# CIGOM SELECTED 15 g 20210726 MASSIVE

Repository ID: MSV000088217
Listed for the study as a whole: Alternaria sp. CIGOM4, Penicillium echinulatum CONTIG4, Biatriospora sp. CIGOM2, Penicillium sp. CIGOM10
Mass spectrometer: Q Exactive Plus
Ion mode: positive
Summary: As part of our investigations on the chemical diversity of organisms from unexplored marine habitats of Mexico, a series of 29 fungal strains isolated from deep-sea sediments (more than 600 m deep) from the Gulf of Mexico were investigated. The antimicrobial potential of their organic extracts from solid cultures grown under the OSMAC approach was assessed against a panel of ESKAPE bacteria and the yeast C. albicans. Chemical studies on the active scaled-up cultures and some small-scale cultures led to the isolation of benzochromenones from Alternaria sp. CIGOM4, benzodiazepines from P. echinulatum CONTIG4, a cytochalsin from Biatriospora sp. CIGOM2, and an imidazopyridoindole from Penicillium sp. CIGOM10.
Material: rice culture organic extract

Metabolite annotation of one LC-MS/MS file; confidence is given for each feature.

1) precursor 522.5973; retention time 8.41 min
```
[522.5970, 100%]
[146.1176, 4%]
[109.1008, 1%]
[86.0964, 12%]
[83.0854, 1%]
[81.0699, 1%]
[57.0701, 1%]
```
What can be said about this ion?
Fragment formulas: 86.0964 C5H12N+, 83.0854 C6H11+, 57.0701 C4H9+. Composition C36H76N+; not identified further.

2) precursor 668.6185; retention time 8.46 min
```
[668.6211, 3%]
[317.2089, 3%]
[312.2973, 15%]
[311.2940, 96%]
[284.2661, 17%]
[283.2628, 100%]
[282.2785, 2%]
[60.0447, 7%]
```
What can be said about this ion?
Composition C41H82NO5+; not identified further. Class: Glycerolipids.

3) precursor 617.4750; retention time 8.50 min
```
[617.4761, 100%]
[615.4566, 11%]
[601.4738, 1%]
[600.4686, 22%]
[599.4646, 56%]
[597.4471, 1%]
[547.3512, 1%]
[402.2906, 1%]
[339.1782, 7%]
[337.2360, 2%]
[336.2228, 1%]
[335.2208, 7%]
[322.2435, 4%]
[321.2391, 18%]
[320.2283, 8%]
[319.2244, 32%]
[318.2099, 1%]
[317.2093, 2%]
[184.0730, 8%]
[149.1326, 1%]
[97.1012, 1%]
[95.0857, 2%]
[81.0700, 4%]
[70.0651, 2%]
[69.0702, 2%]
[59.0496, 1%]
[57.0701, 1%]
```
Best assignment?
Main product ions: 599.4646 C36H64NaO5+, 319.2244 C18H32NaO3+. Ion C36H66NaO6+, likely [M+Na]+ of C36H66O6; structure open.

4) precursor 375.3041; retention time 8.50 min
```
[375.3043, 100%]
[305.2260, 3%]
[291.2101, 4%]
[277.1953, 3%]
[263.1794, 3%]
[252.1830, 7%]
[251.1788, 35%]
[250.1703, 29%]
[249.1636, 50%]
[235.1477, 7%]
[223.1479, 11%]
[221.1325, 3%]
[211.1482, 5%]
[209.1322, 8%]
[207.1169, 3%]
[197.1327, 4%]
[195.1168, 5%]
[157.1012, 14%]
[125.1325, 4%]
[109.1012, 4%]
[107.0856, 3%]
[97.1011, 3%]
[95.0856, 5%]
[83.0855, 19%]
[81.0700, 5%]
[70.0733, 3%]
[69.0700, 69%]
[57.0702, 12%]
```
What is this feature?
Composition C28H39+; not identified further.

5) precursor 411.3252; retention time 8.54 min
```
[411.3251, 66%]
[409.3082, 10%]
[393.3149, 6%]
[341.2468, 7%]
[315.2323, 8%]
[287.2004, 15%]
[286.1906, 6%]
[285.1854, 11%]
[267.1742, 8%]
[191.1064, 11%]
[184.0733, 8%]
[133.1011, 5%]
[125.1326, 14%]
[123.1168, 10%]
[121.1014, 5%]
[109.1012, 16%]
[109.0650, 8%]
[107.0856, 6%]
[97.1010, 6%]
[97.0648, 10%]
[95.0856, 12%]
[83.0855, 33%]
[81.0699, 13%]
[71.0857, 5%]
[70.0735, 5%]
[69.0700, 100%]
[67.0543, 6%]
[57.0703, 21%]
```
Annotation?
Fragment formulas: 109.1012 C8H13+, 83.0855 C6H11+, 69.0700 C5H9+, 57.0703 C4H9+. Ion C28H43O2+, likely [M+H]+ of C28H42O2; structure open.
Structure candidates for C28H42O2 [M+H]+, most likely first: cyathisterone, CC(C)C(C)C=CC(C)C1CCC2C3=CC(=O)C4CC(=O)CCC4(C)C3CCC21C, p=0.08; CC(C)C(C)C=CC(C)C1CCC2C3=CC=C4CC(O)CCC4(C)C3C(=O)CC21C, p=0.04; none of these, p=0.88

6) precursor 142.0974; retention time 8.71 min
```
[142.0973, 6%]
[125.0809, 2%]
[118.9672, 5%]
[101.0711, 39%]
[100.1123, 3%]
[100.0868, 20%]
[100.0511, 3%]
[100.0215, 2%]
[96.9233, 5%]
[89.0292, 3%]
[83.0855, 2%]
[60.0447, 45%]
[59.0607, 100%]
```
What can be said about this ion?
Composition C6H12N3O+; not identified further. Class: Carboxylic acids and derivatives.

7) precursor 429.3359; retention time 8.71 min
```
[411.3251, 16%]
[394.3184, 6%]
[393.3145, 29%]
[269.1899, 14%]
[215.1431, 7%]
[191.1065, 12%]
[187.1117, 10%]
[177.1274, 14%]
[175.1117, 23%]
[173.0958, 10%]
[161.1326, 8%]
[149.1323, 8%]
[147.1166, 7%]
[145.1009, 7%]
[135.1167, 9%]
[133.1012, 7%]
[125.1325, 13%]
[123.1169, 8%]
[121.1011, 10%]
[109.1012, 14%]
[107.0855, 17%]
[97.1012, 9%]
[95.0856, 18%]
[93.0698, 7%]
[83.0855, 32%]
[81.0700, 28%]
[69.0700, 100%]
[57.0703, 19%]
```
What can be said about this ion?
Assigned ions: 83.0855 C6H11+, 69.0700 C5H9+. Neutral formula C28H44O3 ([M+H]+); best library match Ergosterol peroxide, SMILES CC(C)C(C)C=CC(C)C1CCC2C1(C)CCC1C23C=CC2(CC(O)CCC12C)OO3.

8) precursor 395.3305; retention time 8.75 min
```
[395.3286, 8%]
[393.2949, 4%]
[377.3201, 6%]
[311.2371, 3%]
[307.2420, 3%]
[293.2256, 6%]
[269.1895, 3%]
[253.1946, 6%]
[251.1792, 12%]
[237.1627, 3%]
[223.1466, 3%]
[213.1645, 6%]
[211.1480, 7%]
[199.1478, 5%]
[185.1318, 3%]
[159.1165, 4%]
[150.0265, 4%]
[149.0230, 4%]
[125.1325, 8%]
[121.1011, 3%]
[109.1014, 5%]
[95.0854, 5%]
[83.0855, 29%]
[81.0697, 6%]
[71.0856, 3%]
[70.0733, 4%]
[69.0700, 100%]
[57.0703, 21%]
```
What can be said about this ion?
Fragments: 83.0855 C6H11+, 69.0700 C5H9+. Composition C28H43O+; not identified further. Class: Steroids and steroid derivatives.

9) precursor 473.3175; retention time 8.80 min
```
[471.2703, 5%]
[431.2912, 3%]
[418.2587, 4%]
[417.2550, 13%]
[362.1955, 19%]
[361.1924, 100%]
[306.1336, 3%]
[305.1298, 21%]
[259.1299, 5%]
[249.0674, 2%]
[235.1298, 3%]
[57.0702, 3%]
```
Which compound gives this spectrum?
Assigned ions: 417.2550 C25H38O3P+, 361.1924 C21H30O3P+, 305.1298 C17H22O3P+. Ion C29H46O3P+, likely [M+H]+ of C29H45O3P; structure open. Class: Benzene and substituted derivatives.
Structure candidates for C29H45O3P [M+H]+, most likely first: CC(C)(C)c1ccc(OP(C)(=O)Oc2ccc(C(C)(C)C)cc2C(C)(C)C)c(C(C)(C)C)c1, p=0.25; bis(2,4-ditert-butylphenyl) methyl phosphite, COP(Oc1ccc(C(C)(C)C)cc1C(C)(C)C)Oc1ccc(C(C)(C)C)cc1C(C)(C)C, p=0.14; Cc1cc(C(C)(C)C)c(OP(O)Oc2ccc(C(C)(C)C)cc2C(C)(C)C)c(C(C)(C)C)c1, p=0.11; none of these, p=0.50

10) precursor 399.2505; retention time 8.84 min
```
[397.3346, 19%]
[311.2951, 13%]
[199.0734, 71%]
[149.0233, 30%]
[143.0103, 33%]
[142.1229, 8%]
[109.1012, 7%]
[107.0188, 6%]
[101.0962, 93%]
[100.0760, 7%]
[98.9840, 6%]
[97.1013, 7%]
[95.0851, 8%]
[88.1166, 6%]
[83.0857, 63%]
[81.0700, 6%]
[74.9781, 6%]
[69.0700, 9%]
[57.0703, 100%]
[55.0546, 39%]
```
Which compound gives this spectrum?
Fragments: 199.0734 C6H16O5P+, 101.0962 C6H13O+, 83.0857 C6H11+, 57.0703 C4H9+. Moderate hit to Tri(butoxyethyl)phosphate, C(CC)COCCOP(=O)(OCCOCCCC)OCCOCCCC; C18H39O7P as [M+H]+. The formula is firmer than the structure.

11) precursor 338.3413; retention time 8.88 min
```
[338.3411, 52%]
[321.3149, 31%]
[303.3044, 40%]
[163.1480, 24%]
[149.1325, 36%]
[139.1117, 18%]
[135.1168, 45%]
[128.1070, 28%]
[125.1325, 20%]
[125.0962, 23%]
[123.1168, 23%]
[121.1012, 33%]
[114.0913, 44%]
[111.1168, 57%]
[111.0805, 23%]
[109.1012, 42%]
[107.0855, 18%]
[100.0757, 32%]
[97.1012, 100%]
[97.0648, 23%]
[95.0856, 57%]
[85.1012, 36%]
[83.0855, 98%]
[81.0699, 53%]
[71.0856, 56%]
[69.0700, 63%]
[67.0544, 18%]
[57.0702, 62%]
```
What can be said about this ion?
C22H43NO, seen as [M+H]+: FA 22:1 amide. Compound class: fatty acid amide.

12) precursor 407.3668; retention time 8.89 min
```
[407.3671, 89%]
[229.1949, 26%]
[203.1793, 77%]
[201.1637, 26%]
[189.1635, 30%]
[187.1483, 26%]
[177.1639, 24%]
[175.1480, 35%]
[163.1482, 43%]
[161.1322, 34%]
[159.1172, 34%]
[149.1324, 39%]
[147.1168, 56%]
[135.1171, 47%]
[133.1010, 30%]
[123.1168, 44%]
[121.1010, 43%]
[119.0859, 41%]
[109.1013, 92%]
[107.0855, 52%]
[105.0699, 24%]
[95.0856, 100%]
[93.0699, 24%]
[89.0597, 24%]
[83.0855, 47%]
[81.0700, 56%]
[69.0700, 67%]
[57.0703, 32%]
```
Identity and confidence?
Composition C30H47+; not identified further.

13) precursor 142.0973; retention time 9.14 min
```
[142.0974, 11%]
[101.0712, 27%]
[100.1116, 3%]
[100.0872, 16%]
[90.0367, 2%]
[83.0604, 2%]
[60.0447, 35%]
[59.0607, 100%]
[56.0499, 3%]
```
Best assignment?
Ion C6H12N3O+, likely [M+H]+ of C6H11N3O; structure open. Class: Carboxylic acids and derivatives.

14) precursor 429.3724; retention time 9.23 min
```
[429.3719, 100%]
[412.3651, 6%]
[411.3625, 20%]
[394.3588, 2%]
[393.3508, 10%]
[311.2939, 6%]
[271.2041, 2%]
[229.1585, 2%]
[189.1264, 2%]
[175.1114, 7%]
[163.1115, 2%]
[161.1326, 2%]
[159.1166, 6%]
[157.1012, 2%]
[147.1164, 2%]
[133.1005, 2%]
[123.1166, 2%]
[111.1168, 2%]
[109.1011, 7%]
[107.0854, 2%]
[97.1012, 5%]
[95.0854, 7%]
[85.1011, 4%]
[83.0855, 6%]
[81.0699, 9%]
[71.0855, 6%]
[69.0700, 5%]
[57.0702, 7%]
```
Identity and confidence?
Ion C29H49O2+, likely [M+H]+ of C29H48O2; structure open. Class: Steroids and steroid derivatives.
Structure candidates for C29H48O2 [M+H]+, most likely first: CCC(CCC(C)C1CCC2C3C(=O)C=C4CC(O)CCC4(C)C3CCC12C)C(C)C, p=0.22; 6alpha-hydroxystigmast-4-en-3-one, CCC(CCC(C)C1CCC2C3CC(O)C4=CC(=O)CCC4(C)C3CCC12C)C(C)C, p=0.10; CCC(CCC(C)C1CCC2C3C(C=O)=C4CC(O)CCC4(C)C3CCC12C)C(C)C, p=0.05; none of these, p=0.63

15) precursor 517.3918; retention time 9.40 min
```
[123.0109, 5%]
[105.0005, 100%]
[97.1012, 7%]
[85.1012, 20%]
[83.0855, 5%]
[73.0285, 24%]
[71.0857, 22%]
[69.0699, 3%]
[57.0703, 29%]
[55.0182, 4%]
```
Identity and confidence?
Composition C29H57O5S+; not identified further. Class: Carboxylic acids and derivatives.

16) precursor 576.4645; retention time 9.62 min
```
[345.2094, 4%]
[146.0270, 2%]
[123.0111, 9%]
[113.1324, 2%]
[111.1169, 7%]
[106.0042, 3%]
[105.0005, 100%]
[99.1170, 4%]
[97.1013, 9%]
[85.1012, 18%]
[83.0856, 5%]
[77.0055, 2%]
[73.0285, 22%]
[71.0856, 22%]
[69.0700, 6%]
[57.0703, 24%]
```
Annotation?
Fragment formulas: 123.0111 C3H7O3S+, 105.0005 C3H5O2S+, 85.1012 C6H13+, 73.0285 C3H5O2+, 71.0856 C5H11+, 57.0703 C4H9+. Ion C32H66NO5S+, likely [M+NH4]+ of C32H62O5S; structure open. Class: Carboxylic acids and derivatives.
Structure candidates for C32H62O5S [M+NH4]+, most likely first: CCCCCCCCCCCCCCOC(=O)CCS(=O)CCC(=O)OCCCCCCCCCCCC (in silico), p=0.20; none of these, p=0.80

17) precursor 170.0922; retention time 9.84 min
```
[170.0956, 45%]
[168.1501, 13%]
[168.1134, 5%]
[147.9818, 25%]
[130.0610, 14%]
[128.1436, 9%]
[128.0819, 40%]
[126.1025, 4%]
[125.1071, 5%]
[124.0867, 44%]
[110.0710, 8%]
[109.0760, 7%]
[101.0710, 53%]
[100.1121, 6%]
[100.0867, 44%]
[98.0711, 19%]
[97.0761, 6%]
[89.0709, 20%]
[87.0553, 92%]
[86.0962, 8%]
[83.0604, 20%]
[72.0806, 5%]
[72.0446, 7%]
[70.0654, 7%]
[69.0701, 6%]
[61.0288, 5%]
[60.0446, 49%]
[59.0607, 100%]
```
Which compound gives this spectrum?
Composition C7H12N3O2+; not identified further.

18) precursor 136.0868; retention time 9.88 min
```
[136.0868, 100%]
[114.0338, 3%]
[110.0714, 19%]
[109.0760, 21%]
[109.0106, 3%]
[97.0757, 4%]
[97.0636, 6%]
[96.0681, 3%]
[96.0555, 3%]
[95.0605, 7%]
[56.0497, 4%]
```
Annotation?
Composition C7H10N3+; not identified further.

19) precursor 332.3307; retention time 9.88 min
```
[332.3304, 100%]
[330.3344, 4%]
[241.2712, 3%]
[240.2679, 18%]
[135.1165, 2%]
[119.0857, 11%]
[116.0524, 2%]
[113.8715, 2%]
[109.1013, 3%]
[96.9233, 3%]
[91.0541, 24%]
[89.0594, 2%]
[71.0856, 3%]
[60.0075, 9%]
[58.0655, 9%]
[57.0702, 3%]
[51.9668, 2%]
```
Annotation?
Composition C23H42N+; not identified further. Class: Benzene and substituted derivatives.

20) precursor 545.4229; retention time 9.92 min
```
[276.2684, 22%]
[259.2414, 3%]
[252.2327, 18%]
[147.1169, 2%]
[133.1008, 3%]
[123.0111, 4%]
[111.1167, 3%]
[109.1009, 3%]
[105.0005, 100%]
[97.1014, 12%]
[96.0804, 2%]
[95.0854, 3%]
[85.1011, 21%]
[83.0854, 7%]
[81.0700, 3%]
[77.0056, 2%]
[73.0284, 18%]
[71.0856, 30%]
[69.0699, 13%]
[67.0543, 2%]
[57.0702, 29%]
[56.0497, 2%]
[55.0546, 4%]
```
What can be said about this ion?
Composition C31H61O5S+; not identified further. Class: Carboxylic acids and derivatives.
